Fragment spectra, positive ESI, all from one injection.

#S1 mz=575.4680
# Large [> 10 %]
575.463 [C36H63O5+ (precursor)] / 557.455 [C36H61O4+ (H2O lost)] / 279.232 [C18H31O2+] / 165.127 [C11H17O+] / 147.116 [C11H15+] / 137.132 [C10H17+] / 123.117 [C9H15+] / 109.100 [C8H13+] / 95.085 [C7H11+] / 81.070 [C6H9+] / 67.054 [C5H7+]
# Small [≤ 10 %]
539.442 / 461.362 [C29H49O4+] / 280.235 / 261.223 / 223.169 [C14H23O2+] / 211.132 [C12H19O3+] / 209.153 [C13H21O2+] / 195.138 [C12H19O2+] / 183.139 / 181.122 [C11H17O2+] / 173.132 [C13H17+] / 171.100 / 159.115 / 151.148 [C11H19+] / 121.101 [C9H13+] / 83.086 [C6H11+] / 69.070 [C5H9+]
Ion formula probably C36H63O5+. Estimated probability 0.65.

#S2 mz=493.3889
# Large [> 10 %]
493.383 [C30H53O5+ (precursor)] / 475.377 [C30H51O4+ (H2O lost)] / 457.367 [C30H49O3+ (2 H2O lost)] / 439.355 [C30H47O2+ (3 H2O lost)] / 429.373 [C29H49O2+ (CH2O2 + H2O lost)] / 415.353 / 359.293 [C24H39O2+] / 345.279 [C23H37O2+] / 317.249 / 301.149 / 279.231 [C18H31O2+] / 265.217 / 251.203 / 245.228 / 135.117 [C10H15+] / 127.039 [C6H7O3+] / 125.060 [C7H9O2+] / 123.117 [C9H15+] / 121.101 [C9H13+] / 109.101 [C8H13+] / 99.044 [C5H7O2+] / 97.101 [C7H13+] / 95.085 [C7H11+] / 83.086 [C6H11+] / 81.070 [C6H9+] / 69.070 [C5H9+] / 67.054 [C5H7+] / 57.069 [C4H9+]
Ion formula probably C30H53O5+. Estimated probability 0.86.

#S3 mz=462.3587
# Large [> 10 %]
445.334 / 409.309 [C28H41O2+ (2 H2O + NH3 lost)] / 223.169 [C14H23O2+] / 221.154 [C14H21O2+] / 205.158 [C14H21O+] / 203.144 [C14H19O+] / 187.148 [C14H19+] / 177.164 [C13H21+] / 167.106 [C10H15O2+] / 163.148 [C12H19+] / 161.132 [C12H17+] / 153.091 [C9H13O2+] / 151.076 [C9H11O2+] / 149.096 [C10H13O+] / 147.116 [C11H15+] / 135.117 [C10H15+] / 135.081 [C9H11O+] / 131.085 [C10H11+] / 121.101 [C9H13+] / 119.085 [C9H11+] / 109.101 [C8H13+] / 107.085 [C8H11+] / 105.070 [C8H9+] / 95.085 [C7H11+] / 93.070 [C7H9+] / 81.069 [C6H9+] / 79.054 [C6H7+] / 67.054 [C5H7+]
Ion formula probably C28H48NO4+. Estimated probability 0.88.

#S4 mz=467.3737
# Large [> 10 %]
467.372 [C28H51O5+ (precursor)] / 449.362 [C28H49O4+ (H2O lost)] / 431.351 [C28H47O3+ (2 H2O lost)] / 413.340 [C28H45O2+ (3 H2O lost)] / 407.354 / 403.355 [C27H47O2+ (CH2O2 + H2O lost)] / 390.346 / 389.342 [C26H45O2+ (C2H6O3 lost)] / 363.325 [C24H43O2+] / 341.231 [C19H33O5+] / 319.263 [C21H35O2+] / 291.230 / 279.232 [C18H31O2+] / 246.159 / 244.143 / 151.111 [C10H15O+] / 149.133 [C11H17+] / 137.132 [C10H17+] / 135.116 [C10H15+] / 133.100 [C10H13+] / 123.116 [C9H15+] / 109.101 [C8H13+] / 97.100 [C7H13+] / 81.069 [C6H9+] / 71.086 [C5H11+] / 69.070 [C5H9+] / 67.054 [C5H7+] / 57.070 [C4H9+]
Ion C28H51O5+, likely [M+H]+ of C28H50O5; structure open. Estimated probability 0.82.

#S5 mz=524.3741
# Large [> 10 %]
524.371 [C26H55NO7P+ (precursor)] / 506.359 [C26H53NO6P+ (H2O lost)] / 184.073 [C5H15NO4P+] / 104.107 [C5H14NO+]
# Small [≤ 10 %]
341.303 / 125.000 / 105.110 / 86.096 [C5H12N+] / 86.060
Lipid: LPC 18:0 (C26H54NO7P, [M+H]+).

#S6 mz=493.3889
# Large [> 10 %]
475.377 [C30H51O4+ (H2O lost)] / 462.200 / 457.366 [C30H49O3+ (2 H2O lost)] / 439.357 [C30H47O2+ (3 H2O lost)] / 429.370 / 421.345 [C30H45O+ (H8O4 lost)] / 415.358 [C28H47O2+ (C2H6O3 lost)] / 391.354 / 317.247 [C21H33O2+] / 265.216 [C17H29O2+] / 251.199 / 237.185 [C15H25O2+] / 209.151 / 189.163 [C14H21+] / 135.116 [C10H15+] / 133.101 [C10H13+] / 123.116 [C9H15+] / 121.101 [C9H13+] / 119.086 [C9H11+] / 109.101 [C8H13+] / 107.085 [C8H11+] / 97.101 [C7H13+] / 95.086 [C7H11+] / 83.086 [C6H11+] / 81.070 [C6H9+] / 69.070 [C5H9+] / 67.055 [C5H7+] / 57.070 [C4H9+]
Ion formula C30H53O5+; adduct and structure open. Estimated probability 0.95.

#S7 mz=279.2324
# Large [> 10 %]
123.116 [C9H15+] / 121.101 [C9H13+] / 109.101 [C8H13+] / 107.085 [C8H11+] / 95.085 [C7H11+] / 93.070 [C7H9+] / 85.101 [C6H13+] / 83.085 [C6H11+] / 81.070 [C6H9+] / 79.054 [C6H7+] / 69.070 [C5H9+] / 67.055 [C5H7+] / 57.070 [C4H9+] / 55.054 [C4H7+] / 43.054 [C3H7+]
# Small [≤ 10 %]
279.233 [C18H31O2+ (precursor)] / 223.168 / 163.109 / 147.116 / 145.099 / 135.116 [C10H15+] / 133.102 / 131.086 / 119.084 / 97.100 [C7H13+] / 91.054 / 55.018 [C3H3O+] / 43.018 [C2H3O+]
Ion formula C18H31O2+; adduct and structure open. Likely class: Fatty Acyls. Estimated probability 1.00.

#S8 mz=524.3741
# Large [> 10 %]
524.370 [C26H55NO7P+ (precursor)] / 506.359 [C26H53NO6P+ (H2O lost)] / 184.073 [C5H15NO4P+] / 104.107 [C5H14NO+]
# Small [≤ 10 %]
506.425 / 258.110 / 124.999 / 86.096 [C5H12N+] / 86.060 / 60.081
Lipid: LPC 18:0 (C26H54NO7P, [M+H]+). Branching and the place of the chain on the backbone are not determined.

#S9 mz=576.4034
# Large [> 10 %]
576.402 [C30H59NO7P+ (precursor)] / 558.391 [C30H57NO6P+ (H2O lost)] / 184.073 [C5H15NO4P+] / 104.107 [C5H14NO+]
# Small [≤ 10 %]
559.393 / 258.108 / 148.115 / 86.096 [C5H12N+] / 60.081
lysophosphatidylcholine; LPC 22:2; C30H58NO7P; [M+H]+.

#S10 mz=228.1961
# Large [> 10 %]
109.101 [C8H13+] / 97.101 [C7H13+] / 95.085 [C7H11+] / 83.085 [C6H11+] / 81.070 [C6H9+] / 69.070 [C5H9+] / 67.054 [C5H7+] / 55.054 [C4H7+]
# Small [≤ 10 %]
175.147 [C13H19+ (2 H2O + NH3 lost)] / 147.115 / 135.116 / 133.100 [C10H13+ (C3H13NO2 lost)] / 125.095 / 123.117 / 121.100 / 119.084 / 107.085 / 105.070 / 97.064 [C6H9O+] / 93.070 [C7H9+] / 91.053 [C7H7+] / 85.065 [C5H9O+] / 79.054 [C6H7+] / 71.085 / 57.070 [C4H9+] / 57.034 / 53.038 / 43.054 [C3H7+]
Ion formula C13H26NO2+; adduct and structure open. Estimated probability 1.00.

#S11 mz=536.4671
# Large [> 10 %]
536.468 [C33H62NO4+ (precursor)] / 85.029 [C4H5O2+]
# Small [≤ 10 %]
519.401 / 501.394 / 483.384 / 465.374 / 405.300 / 385.311 / 379.284 [C23H39O4+] / 361.273 / 343.263 / 339.254 / 283.189 [C16H27O4+] / 256.161 / 255.159 [C14H23O4+] / 223.168 / 144.102 [C7H14NO2+] / 111.118 / 104.106 [C5H14NO+] / 97.101 [C7H13+] / 95.085 [C7H11+] / 83.086 [C6H11+] / 81.070 [C6H9+] / 69.070 [C5H9+] / 67.054 [C5H7+] / 60.081 [C3H10N+] / 57.070 [C4H9+] / 46.066 [C2H8N+]
CAR 26:2, C33H61NO4, [M+H]+; acylcarnitine by its class-specific fragments.

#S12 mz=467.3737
# Large [> 10 %]
467.372 [C28H51O5+ (precursor)] / 449.360 [C28H49O4+ (H2O lost)] / 431.353 [C28H47O3+ (2 H2O lost)] / 413.341 [C28H45O2+ (3 H2O lost)] / 407.349 / 403.357 [C27H47O2+ (CH2O2 + H2O lost)] / 395.332 / 390.347 / 389.342 [C26H45O2+ (C2H6O3 lost)] / 291.233 [C19H31O2+] / 279.232 [C18H31O2+] / 246.159 / 244.143 / 161.132 [C12H17+] / 151.111 [C10H15O+] / 147.116 [C11H15+] / 133.101 [C10H13+] / 123.117 [C9H15+] / 111.116 [C8H15+] / 109.101 [C8H13+] / 97.101 [C7H13+] / 95.085 [C7H11+] / 83.086 [C6H11+] / 81.070 [C6H9+] / 71.085 [C5H11+] / 69.070 [C5H9+] / 67.054 [C5H7+] / 57.070 [C4H9+]
Ion formula C28H51O5+; adduct and structure open. Estimated probability 0.96.
Candidates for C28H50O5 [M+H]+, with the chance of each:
3-(11,11-dicyclohexylundecyl)-3-hydroxypentanedioic acid, O=C(O)CC(O)(CCCCCCCCCCC(C1CCCCC1)C1CCCCC1)CC(=O)O 10%
O=C(O)CC(O)(CCCCCCCCCCCC1(C2CCCCC2)CCCCC1)CC(=O)O 5%
other 85%

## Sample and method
Species: Homo sapiens
MS platform: 6545 Q-TOF LC/MS
Study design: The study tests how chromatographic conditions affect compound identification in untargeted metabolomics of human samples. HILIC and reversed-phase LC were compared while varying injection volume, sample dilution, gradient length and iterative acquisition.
This injection: dose: 50 uL injection
Title: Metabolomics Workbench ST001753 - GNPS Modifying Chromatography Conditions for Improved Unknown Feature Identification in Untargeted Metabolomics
